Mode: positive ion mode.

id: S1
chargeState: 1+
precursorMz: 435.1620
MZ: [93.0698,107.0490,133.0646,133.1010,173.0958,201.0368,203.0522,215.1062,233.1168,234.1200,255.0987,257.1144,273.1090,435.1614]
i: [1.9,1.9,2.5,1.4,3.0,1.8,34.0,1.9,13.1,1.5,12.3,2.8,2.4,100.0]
Likely formula C20H28O9 ([M+Na]+, ion C20H28NaO9+). Confidence 0.99. tR 4.3 min.
Fragment ions: m/z 435.1614 C20H28NaO9+ (precursor); m/z 273.1090 C14H18NaO4+; m/z 257.1144 C14H18NaO3+; m/z 255.0987 C14H16NaO3+; m/z 233.1168 C14H17O3+; m/z 215.1062 C14H15O2+; m/z 203.0522 C6H12NaO6+; m/z 201.0368 C6H10NaO6+; m/z 173.0958 C12H13O+; m/z 133.1010 C10H13+; m/z 133.0646 C9H9O+; m/z 107.0490 C7H7O+; m/z 93.0698 C7H9+

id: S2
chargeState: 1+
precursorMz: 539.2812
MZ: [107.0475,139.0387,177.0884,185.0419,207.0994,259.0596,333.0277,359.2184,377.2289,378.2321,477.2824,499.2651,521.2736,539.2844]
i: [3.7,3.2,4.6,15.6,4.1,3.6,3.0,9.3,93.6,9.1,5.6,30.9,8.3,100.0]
Likely formula C26H44O10 ([M+Na]+, ion C26H44NaO10+). Confidence 0.96. tR 4.5 min.
Fragment ions: m/z 539.2844 C26H44NaO10+ (precursor); m/z 477.2824 C25H42NaO7+; m/z 377.2289 C20H34NaO5+; m/z 359.2184 C20H32NaO4+; m/z 207.0994 C10H16NaO3+; m/z 185.0419 C6H10NaO5+; m/z 177.0884 C9H14NaO2+
Ranked candidates for C26H44O10 [M+Na]+: CC(O)(CC(=O)O)CC(=O)OCC1=CC(O)C2(C)CCC(C(C)(C)O)C2CC(O)C(C)(O)C(O)CC1 (in silico) (0.11); other (0.89)

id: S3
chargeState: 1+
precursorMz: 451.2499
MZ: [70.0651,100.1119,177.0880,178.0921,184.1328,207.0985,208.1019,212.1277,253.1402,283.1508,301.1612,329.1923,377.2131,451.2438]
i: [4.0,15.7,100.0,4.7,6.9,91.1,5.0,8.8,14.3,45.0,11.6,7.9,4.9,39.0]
No confident match or formula. tR 4.7 min.

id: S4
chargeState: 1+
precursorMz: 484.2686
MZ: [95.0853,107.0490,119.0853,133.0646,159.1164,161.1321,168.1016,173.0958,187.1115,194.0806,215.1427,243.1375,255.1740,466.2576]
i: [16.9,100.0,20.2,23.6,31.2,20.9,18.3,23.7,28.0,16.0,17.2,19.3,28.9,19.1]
Best ion formula, uncertain: C28H38NO6+. Confidence 0.78. tR 4.9 min.
Fragment ions: m/z 466.2576 C28H36NO5+; m/z 255.1740 C18H23O+; m/z 243.1375 C16H19O2+; m/z 215.1427 C15H19O+; m/z 194.0806 C10H12NO3+; m/z 187.1115 C13H15O+; m/z 173.0958 C12H13O+; m/z 168.1016 C9H14NO2+; m/z 161.1321 C12H17+; m/z 159.1164 C12H15+; m/z 133.0646 C9H9O+; m/z 119.0853 C9H11+; m/z 107.0490 C7H7O+; m/z 95.0853 C7H11+

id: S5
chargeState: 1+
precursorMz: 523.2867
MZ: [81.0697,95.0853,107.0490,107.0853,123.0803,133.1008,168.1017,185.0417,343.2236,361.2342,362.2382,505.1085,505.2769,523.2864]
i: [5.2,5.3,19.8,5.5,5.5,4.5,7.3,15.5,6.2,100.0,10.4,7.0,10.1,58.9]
Likely formula C26H44O9 ([M+Na]+, ion C26H44NaO9+). Confidence 0.97. tR 5.0 min.
Fragment ions: m/z 523.2864 C26H44NaO9+ (precursor); m/z 505.2769 C26H42NaO8+; m/z 361.2342 C20H34NaO4+; m/z 343.2236 C20H32NaO3+; m/z 185.0417 C6H10NaO5+; m/z 133.1008 C10H13+; m/z 123.0803 C8H11O+; m/z 107.0853 C8H11+; m/z 107.0490 C7H7O+; m/z 95.0853 C7H11+; m/z 81.0697 C6H9+

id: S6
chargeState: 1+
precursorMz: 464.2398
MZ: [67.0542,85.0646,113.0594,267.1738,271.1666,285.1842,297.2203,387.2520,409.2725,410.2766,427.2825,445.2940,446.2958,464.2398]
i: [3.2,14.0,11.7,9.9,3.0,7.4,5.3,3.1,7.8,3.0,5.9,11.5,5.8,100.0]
Ion formula C26H35NNaO5+; adduct and structure open. This ion alone may not settle the call. Confidence 0.93. tR 5.0 min.
Fragment ions: m/z 464.2398 C26H35NNaO5+ (precursor); m/z 387.2520 C24H35O4+; m/z 297.2203 C21H29O+; m/z 285.1842 C19H25O2+; m/z 271.1666 C16H24NaO2+; m/z 267.1738 C19H23O+; m/z 113.0594 C6H9O2+; m/z 85.0646 C5H9O+; m/z 67.0542 C5H7+

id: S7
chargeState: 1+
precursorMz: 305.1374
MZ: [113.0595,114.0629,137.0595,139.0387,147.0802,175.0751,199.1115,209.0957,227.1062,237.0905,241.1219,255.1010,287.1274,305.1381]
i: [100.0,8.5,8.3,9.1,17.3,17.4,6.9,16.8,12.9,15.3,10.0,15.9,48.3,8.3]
Ion formula C17H21O5+; adduct and structure open. Confidence 1.00. tR 5.0 min.
Fragment ions: m/z 305.1381 C17H21O5+ (precursor); m/z 287.1274 C17H19O4+; m/z 255.1010 C16H15O3+; m/z 241.1219 C16H17O2+; m/z 237.0905 C16H13O2+; m/z 227.1062 C15H15O2+; m/z 209.0957 C15H13O+; m/z 199.1115 C14H15O+; m/z 175.0751 C11H11O2+; m/z 147.0802 C10H11O+; m/z 139.0387 C7H7O3+; m/z 137.0595 C8H9O2+; m/z 113.0595 C6H9O2+

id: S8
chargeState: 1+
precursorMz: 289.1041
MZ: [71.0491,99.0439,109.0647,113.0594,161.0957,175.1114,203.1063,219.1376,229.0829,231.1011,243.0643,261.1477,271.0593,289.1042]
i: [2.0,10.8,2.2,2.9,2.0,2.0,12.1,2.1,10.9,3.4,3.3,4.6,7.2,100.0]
Likely formula C14H18O5 ([M+Na]+, ion C14H18NaO5+). Confidence 0.97. tR 5.1 min.
Fragment ions: m/z 289.1042 C14H18NaO5+ (precursor); m/z 231.1011 C14H15O3+; m/z 229.0829 C12H14NaO3+; m/z 203.1063 C13H15O2+; m/z 175.1114 C12H15O+; m/z 161.0957 C11H13O+; m/z 113.0594 C6H9O2+; m/z 109.0647 C7H9O+; m/z 99.0439 C5H7O2+; m/z 71.0491 C4H7O+
Ranked candidates for C14H18O5 [M+Na]+: CC12OC3CC4OC(=O)CC5CCCC(C3)(O1)C54O2 (0.06); Guignarderemophilane A, CC(=O)OC1C(O)CC2=CC(=O)C(O)=CC2(C)C1C (0.05); other (0.89)

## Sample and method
Organism: Alternaria
Mass spectrometer: Q Exactive
Run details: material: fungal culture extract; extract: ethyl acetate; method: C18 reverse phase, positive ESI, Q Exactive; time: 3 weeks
Project: Chemical and Genetic Fungal Diversity
